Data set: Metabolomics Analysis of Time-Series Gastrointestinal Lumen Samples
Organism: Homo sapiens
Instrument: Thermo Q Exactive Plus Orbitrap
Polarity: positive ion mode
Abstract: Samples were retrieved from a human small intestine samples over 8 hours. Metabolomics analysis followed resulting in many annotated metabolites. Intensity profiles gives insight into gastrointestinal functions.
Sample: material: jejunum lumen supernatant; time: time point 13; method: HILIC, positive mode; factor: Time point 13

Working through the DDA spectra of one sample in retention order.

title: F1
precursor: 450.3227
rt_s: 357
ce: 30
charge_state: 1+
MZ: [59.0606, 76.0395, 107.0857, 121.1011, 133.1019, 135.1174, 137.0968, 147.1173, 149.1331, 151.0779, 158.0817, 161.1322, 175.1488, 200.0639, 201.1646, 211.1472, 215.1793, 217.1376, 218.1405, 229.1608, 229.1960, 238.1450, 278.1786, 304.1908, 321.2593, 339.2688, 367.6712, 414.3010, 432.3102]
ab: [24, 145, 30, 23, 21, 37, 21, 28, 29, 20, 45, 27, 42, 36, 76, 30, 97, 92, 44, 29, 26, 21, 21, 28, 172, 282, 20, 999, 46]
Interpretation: Glycoursodeoxycholic acid, C26H43NO5, [M+H]+, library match (level 2). SMILES CC(CCC(=O)NCC(=O)O)C1CCC2C3C(O)CC4CC(O)CCC4(C)C3CCC12C The isomer glycodeoxycholic acid (CC(CCC(=O)NCC(=O)O)C1CCC2C3CCC4CC(O)CCC4(C)C3CC(O)C12C) fits about as well.
Fragment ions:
76.0395 = C2H6NO2+
149.1331 = C11H17+
158.0817 = C7H12NO3+
161.1322 = C12H17+
175.1488 = C13H19+
201.1646 = C15H21+
215.1793 = C16H23+
238.1450 = C13H20NO3+
321.2593 = C24H33+
339.2688 = C24H35O+
414.3010 = C26H40NO3+ (loss of 2 H2O)

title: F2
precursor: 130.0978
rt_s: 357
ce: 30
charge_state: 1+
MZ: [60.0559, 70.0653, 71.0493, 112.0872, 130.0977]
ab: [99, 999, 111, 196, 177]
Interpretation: Likely formula C5H11N3O ([M+H]+, ion C5H12N3O+).
Fragment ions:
70.0653 = C4H8N+ (loss of CH4N2O)
71.0493 = C4H7O+ (loss of CH5N3)
112.0872 = C5H10N3+ (loss of H2O)
130.0977 = C5H12N3O+ precursor
Possible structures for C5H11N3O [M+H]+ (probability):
4-guanidinobutanal, N=C(N)NCCCC=O: 24%
2-hydroxypyrrolidine-1-carboximidamide, N=C(N)N1CCCC1O: 15%
other: 61%

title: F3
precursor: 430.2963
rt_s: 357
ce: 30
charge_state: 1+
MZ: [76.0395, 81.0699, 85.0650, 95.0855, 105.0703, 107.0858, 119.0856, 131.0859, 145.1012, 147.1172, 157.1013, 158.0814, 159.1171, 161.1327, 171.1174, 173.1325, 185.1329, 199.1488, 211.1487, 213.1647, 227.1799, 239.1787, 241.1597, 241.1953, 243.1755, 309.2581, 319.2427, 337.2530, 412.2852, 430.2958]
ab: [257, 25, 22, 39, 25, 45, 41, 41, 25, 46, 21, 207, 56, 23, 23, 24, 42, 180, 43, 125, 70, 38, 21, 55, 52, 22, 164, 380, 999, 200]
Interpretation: The ion is C26H40NO4+. Class: Steroids and steroid derivatives.
Fragment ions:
76.0395 = C2H6NO2+
107.0858 = C8H11+
119.0856 = C9H11+
131.0859 = C10H11+
147.1172 = C11H15+
158.0814 = C7H12NO3+
159.1171 = C12H15+
185.1329 = C14H17+
199.1488 = C15H19+
211.1487 = C16H19+
213.1647 = C16H21+
227.1799 = C17H23+
241.1953 = C18H25+
243.1755 = C17H23O+
319.2427 = C24H31+
337.2530 = C24H33O+ (loss of C2H7NO3)
412.2852 = C26H38NO3+ (loss of H2O)
430.2958 = C26H40NO4+ precursor

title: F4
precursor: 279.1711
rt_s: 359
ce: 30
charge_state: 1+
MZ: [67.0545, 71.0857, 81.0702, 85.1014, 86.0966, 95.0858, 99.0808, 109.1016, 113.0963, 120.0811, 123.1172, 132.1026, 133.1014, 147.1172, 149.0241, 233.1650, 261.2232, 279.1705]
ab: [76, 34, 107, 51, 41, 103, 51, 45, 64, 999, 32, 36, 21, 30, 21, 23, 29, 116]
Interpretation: Likely formula C15H22N2O3 ([M+H]+, ion C15H23N2O3+). Class: Carboxylic acids and derivatives.
Fragment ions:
67.0545 = C5H7+
81.0702 = C6H9+
85.1014 = C6H13+
86.0966 = C5H12N+
95.0858 = C7H11+
99.0808 = C6H11O+
109.1016 = C8H13+
113.0963 = C7H13O+
120.0811 = C8H10N+
279.1705 = C15H23N2O3+ precursor

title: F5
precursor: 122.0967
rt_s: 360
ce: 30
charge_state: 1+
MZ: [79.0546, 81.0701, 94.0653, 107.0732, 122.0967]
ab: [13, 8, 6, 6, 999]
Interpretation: The ion is C8H12N+. Class: Pyridines and derivatives.
Fragment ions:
79.0546 = C6H7+ (loss of C2H5N)
81.0701 = C6H9+ (loss of C2H3N)
94.0653 = C6H8N+ (loss of C2H4)
107.0732 = C7H9N+•
122.0967 = C8H12N+ precursor

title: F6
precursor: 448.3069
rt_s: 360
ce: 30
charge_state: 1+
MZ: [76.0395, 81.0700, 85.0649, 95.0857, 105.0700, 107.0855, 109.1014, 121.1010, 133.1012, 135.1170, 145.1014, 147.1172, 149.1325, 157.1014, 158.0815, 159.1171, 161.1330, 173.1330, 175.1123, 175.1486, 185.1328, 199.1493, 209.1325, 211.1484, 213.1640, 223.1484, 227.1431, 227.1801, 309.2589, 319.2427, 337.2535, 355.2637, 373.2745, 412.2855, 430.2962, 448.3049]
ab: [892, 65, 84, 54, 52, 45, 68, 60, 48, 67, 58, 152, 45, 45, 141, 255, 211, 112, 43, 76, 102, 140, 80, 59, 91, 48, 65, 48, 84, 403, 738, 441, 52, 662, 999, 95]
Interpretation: glycocholic acid, CC(CCC(=O)NCC(=O)O)C1CCC2C3C(O)CC4CC(O)CCC4(C)C3CC(O)C12C or a close isomer (C26H43NO6, [M+H-H2O]+). Class: Steroids and steroid derivatives.
Fragment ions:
76.0395 = C2H6NO2+
81.0700 = C6H9+
85.0649 = C5H9O+
95.0857 = C7H11+
105.0700 = C8H9+
107.0855 = C8H11+
109.1014 = C8H13+
121.1010 = C9H13+
133.1012 = C10H13+
135.1170 = C10H15+
145.1014 = C11H13+
147.1172 = C11H15+
149.1325 = C11H17+
157.1014 = C12H13+
158.0815 = C7H12NO3+
159.1171 = C12H15+
161.1330 = C12H17+
173.1330 = C13H17+
175.1123 = C12H15O+
175.1486 = C13H19+
185.1328 = C14H17+
199.1493 = C15H19+
209.1325 = C16H17+
211.1484 = C16H19+
213.1640 = C16H21+
223.1484 = C17H19+
227.1431 = C16H19O+
227.1801 = C17H23+
309.2589 = C23H33+
319.2427 = C24H31+
337.2535 = C24H33O+
355.2637 = C24H35O2+ (loss of C2H7NO3)
373.2745 = C24H37O3+ (loss of C2H5NO2)
412.2855 = C26H38NO3+ (loss of 2 H2O)
430.2962 = C26H40NO4+ (loss of H2O)
448.3049 = C26H42NO5+ precursor
Possible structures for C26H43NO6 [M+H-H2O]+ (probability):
glycocholic acid, CC(CCC(=O)NCC(=O)O)C1CCC2C3C(O)CC4CC(O)CCC4(C)C3CC(O)C12C: 49%
CC(CCC(=O)NCC(=O)O)C1CCC2C3(O)CCC4CC(O)CCC4(C)C3CC(O)C12C: 5%
other: 46%

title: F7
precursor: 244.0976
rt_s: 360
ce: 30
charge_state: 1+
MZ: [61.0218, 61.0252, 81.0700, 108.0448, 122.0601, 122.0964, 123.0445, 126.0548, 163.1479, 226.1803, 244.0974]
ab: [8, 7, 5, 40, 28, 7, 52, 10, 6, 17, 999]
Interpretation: Likely formula C14H13NO3 ([M+H]+, ion C14H14NO3+).
Fragment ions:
81.0700 = C6H9+
108.0448 = C6H6NO+
122.0601 = C7H8NO+
123.0445 = C7H7O2+
126.0548 = C6H8NO2+
244.0974 = C14H14NO3+ precursor

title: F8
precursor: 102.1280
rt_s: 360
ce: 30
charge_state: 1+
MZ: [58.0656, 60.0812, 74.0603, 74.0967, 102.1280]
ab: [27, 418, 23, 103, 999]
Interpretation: The ion is C6H16N+. Class: Organonitrogen compounds.
Fragment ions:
58.0656 = C3H8N+ (loss of C3H8)
60.0812 = C3H10N+ (loss of C3H6)
74.0967 = C4H12N+ (loss of C2H4)
102.1280 = C6H16N+ precursor
